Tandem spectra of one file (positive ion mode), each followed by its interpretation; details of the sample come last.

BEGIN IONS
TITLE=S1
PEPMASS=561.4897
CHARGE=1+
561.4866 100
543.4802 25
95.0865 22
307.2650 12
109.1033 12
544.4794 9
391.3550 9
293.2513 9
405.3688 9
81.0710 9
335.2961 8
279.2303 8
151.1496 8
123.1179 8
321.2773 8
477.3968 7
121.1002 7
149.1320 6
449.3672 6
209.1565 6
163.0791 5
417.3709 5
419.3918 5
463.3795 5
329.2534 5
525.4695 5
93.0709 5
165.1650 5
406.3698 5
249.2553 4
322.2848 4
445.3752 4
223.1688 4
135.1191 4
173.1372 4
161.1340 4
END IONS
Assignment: Composition C36H65O4+; not identified further. Estimated probability 0.99. Retention 477 s.
Annotated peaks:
81.0710 = C6H9+
93.0709 = C7H9+
95.0865 = C7H11+
109.1033 = C8H13+
123.1179 = C9H15+
135.1191 = C10H15+
149.1320 = C11H17+
151.1496 = C11H19+
161.1340 = C12H17+
165.1650 = C12H21+
209.1565 = C13H21O2+
223.1688 = C14H23O2+
293.2513 = C19H33O2+
307.2650 = C20H35O2+
335.2961 = C22H39O2+
419.3918 = C28H51O2+
445.3752 = C29H49O3+
449.3672 = C28H49O4+
463.3795 = C29H51O4+ (loss of C7H14)
477.3968 = C30H53O4+ (loss of C6H12)
525.4695 = C36H61O2+ (loss of 2 H2O)
543.4802 = C36H63O3+ (loss of H2O)
561.4866 = precursor

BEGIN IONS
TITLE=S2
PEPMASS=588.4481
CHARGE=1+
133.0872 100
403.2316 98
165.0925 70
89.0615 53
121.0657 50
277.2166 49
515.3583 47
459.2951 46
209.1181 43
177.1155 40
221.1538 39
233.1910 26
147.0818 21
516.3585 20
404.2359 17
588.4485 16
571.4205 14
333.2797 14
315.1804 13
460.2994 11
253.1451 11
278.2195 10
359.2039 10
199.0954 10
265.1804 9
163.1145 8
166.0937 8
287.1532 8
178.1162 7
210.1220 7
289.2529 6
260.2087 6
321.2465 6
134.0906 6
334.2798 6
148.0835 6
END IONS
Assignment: Composition C32H62NO8+; not identified further. Likely class: Benzene and substituted derivatives. Estimated probability 0.92. Retention 466 s.
Annotated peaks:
121.0657 = C8H9O+
147.0818 = C10H11O+
163.1145 = C11H15O+
165.0925 = C10H13O2+
209.1181 = C12H17O3+
221.1538 = C14H21O2+
233.1910 = C16H25O+
253.1451 = C14H21O4+
265.1804 = C16H25O3+
277.2166 = C18H29O2+
289.2529 = C20H33O+
315.1804 = C16H27O6+
321.2465 = C20H33O3+
403.2316 = C20H35O8+
459.2951 = C24H43O8+
515.3583 = C28H51O8+ (loss of C4H11N)
516.3585 = C27H50NO8+ (loss of C5H12)
571.4205 = C32H59O8+ (loss of NH3)
588.4485 = precursor

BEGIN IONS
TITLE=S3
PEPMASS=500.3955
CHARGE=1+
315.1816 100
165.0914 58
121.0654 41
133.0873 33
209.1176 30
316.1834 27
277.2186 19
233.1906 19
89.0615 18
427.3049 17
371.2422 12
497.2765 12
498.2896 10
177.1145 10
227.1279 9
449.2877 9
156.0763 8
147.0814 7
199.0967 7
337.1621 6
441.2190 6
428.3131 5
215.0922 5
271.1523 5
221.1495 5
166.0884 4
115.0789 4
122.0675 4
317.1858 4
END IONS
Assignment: Likely formula C28H50O6 ([M+NH4]+, ion C28H54NO6+). Likely class: Benzene and substituted derivatives. Estimated probability 0.98. Retention 468 s.
Annotated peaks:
121.0654 = C8H9O+
147.0814 = C10H11O+
165.0914 = C10H13O2+
166.0884 = C9H12NO2+
199.0967 = C10H15O4+
209.1176 = C12H17O3+
215.0922 = C10H15O5+
227.1279 = C12H19O4+
233.1906 = C16H25O+
315.1816 = C16H27O6+
371.2422 = C20H35O6+
427.3049 = C24H43O6+ (loss of C4H11N)
Chance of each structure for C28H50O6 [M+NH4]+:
CC(C)(C)CC(C)(C)c1ccc(OCCOCCOCCOCCOCCOC(C)(C)C)cc1 (in silico) 0.19
something else 0.81

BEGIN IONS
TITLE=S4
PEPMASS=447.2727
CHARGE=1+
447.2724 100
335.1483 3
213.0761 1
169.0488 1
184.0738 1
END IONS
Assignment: Likely formula C24H40O6 ([M+Na]+, ion C24H40NaO6+). Estimated probability 0.95. Retention 438 s.
Annotated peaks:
169.0488 = C6H10NaO4+
335.1483 = C16H24NaO6+
447.2724 = precursor

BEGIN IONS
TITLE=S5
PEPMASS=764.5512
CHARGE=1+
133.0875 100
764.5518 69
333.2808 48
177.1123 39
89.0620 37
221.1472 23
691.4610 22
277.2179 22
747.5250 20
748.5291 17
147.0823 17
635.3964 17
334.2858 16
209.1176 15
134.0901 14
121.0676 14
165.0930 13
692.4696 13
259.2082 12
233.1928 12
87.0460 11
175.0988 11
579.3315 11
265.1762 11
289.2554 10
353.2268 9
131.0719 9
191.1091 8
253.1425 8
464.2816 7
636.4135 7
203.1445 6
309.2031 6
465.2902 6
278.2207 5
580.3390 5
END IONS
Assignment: Likely formula C40H74O12 ([M+NH4]+, ion C40H78NO12+). Likely class: Benzene and substituted derivatives. Estimated probability 0.91. Retention 462 s.
Annotated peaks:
87.0460 = C4H7O2+
89.0620 = C4H9O2+
131.0719 = C6H11O3+
147.0823 = C10H11O+
165.0930 = C10H13O2+
175.0988 = C8H15O4+
177.1123 = C8H17O4+
191.1091 = C12H15O2+
203.1445 = C14H19O+
209.1176 = C12H17O3+
233.1928 = C16H25O+
259.2082 = C18H27O+
277.2179 = C18H29O2+
289.2554 = C20H33O+
333.2808 = C22H37O2+
353.2268 = C27H29+
580.3390 = C27H50NO12+
691.4610 = C36H67O12+ (loss of C4H11N)
692.4696 = C35H66NO12+ (loss of C5H12)
747.5250 = C40H75O12+ (loss of NH3)
748.5291 = C39H74NO12+ (loss of CH4)
764.5518 = precursor

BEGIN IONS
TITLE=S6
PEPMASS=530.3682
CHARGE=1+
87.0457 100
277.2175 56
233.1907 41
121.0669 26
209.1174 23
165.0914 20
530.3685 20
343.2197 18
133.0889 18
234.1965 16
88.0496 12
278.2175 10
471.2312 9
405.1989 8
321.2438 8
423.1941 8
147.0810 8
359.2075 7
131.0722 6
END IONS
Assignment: Likely formula C28H48O8 ([M+NH4]+, ion C28H52NO8+). Estimated probability 0.97. Retention 437 s.
Annotated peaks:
87.0457 = C4H7O2+
121.0669 = C8H9O+
131.0722 = C6H11O3+
147.0810 = C10H11O+
165.0914 = C10H13O2+
209.1174 = C12H17O3+
233.1907 = C16H25O+
277.2175 = C18H29O2+
321.2438 = C20H33O3+
359.2075 = C18H31O7+
530.3685 = precursor
Chance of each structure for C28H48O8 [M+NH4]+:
CCCCCCCCc1ccc(OCCOCCOCCOCCOCCOCCOC(C)=O)cc1 0.27
something else 0.73

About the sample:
Sample origin: Homo sapiens
Acquired on: maXis
Study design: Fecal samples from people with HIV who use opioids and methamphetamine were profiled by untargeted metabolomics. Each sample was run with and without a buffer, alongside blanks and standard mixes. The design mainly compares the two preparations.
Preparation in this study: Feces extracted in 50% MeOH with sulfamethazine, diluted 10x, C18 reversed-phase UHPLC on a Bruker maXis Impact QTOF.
Material: feces
Treatment: with buffer
Method: C18 RP-UHPLC, Bruker maXis Impact
Extract: 50% methanol
Clinical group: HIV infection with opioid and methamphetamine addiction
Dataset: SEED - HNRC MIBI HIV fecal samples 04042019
Keywords: CMI, SEED, HIV, fecal, Human
Repository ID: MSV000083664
